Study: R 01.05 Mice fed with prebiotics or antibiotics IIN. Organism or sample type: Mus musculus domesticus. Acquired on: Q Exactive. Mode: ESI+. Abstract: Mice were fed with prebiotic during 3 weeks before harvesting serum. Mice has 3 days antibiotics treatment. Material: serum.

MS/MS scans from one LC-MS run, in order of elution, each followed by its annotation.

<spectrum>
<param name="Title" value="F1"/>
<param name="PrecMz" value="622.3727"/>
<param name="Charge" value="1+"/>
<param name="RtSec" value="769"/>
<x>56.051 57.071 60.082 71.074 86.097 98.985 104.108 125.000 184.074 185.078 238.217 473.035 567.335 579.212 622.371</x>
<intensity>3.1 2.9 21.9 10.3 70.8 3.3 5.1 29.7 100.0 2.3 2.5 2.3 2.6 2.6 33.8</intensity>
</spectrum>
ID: Ion formula C30H57NO10P+; adduct and structure open.
Fragment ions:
m/z 60.082 C3H10N+
m/z 86.097 C5H12N+
m/z 104.108 C5H14NO+
m/z 125.000 C2H6O4P+
m/z 184.074 C5H15NO4P+
m/z 622.371 precursor

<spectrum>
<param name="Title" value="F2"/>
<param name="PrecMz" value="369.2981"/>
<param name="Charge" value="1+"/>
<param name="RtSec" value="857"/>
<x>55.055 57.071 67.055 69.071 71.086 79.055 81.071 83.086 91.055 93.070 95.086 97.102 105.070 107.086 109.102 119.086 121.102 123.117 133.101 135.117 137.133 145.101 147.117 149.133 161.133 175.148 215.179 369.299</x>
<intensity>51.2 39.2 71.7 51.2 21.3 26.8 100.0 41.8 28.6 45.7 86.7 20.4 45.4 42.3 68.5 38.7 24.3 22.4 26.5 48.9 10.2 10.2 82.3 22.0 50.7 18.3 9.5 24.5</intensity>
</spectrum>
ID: C20H42NaO4+; most likely C20H42O4 as [M+Na]+. No structure assigned. This ion alone may not settle the call.
Fragment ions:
m/z 55.055 C4H7+
m/z 57.071 C4H9+
m/z 67.055 C5H7+
m/z 69.071 C5H9+
m/z 71.086 C5H11+
m/z 79.055 C6H7+
m/z 81.071 C6H9+
m/z 83.086 C6H11+
m/z 91.055 C7H7+
m/z 93.070 C7H9+
m/z 95.086 C7H11+
m/z 97.102 C7H13+
m/z 105.070 C8H9+
m/z 107.086 C8H11+
m/z 109.102 C8H13+
m/z 119.086 C9H11+
m/z 121.102 C9H13+
m/z 123.117 C9H15+
m/z 133.101 C10H13+
m/z 135.117 C10H15+
m/z 137.133 C10H17+
m/z 147.117 C11H15+
m/z 149.133 C11H17+
m/z 161.133 C12H17+
m/z 369.299 precursor

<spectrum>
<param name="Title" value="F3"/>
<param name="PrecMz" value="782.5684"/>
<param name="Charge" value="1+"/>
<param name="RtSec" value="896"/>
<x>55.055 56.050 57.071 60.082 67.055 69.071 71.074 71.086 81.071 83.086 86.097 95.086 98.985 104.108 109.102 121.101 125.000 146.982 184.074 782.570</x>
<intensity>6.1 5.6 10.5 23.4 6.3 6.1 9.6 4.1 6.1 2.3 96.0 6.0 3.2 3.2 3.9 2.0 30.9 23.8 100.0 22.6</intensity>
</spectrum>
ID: Ion formula C42H82NNaO8P+; adduct and structure open. Likely class: Glycerophospholipids.
Fragment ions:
m/z 55.055 C4H7+
m/z 56.050 C3H6N+
m/z 57.071 C4H9+
m/z 60.082 C3H10N+
m/z 67.055 C5H7+
m/z 69.071 C5H9+
m/z 71.086 C5H11+
m/z 81.071 C6H9+
m/z 86.097 C5H12N+
m/z 95.086 C7H11+
m/z 146.982 C2H5NaO4P+
m/z 782.570 precursor

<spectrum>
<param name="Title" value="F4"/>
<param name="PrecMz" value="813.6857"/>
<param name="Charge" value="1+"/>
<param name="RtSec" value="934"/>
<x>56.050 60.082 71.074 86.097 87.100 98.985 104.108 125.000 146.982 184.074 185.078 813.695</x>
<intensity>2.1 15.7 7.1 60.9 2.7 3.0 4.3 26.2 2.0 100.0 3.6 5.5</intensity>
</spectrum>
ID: [M+H]+ of SM 42:2;O2, C47H93N2O6P.
Fragment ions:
m/z 60.082 C3H10N+
m/z 86.097 C5H12N+
m/z 104.108 C5H14NO+
m/z 125.000 C2H6O4P+
m/z 184.074 C5H15NO4P+
m/z 813.695 precursor
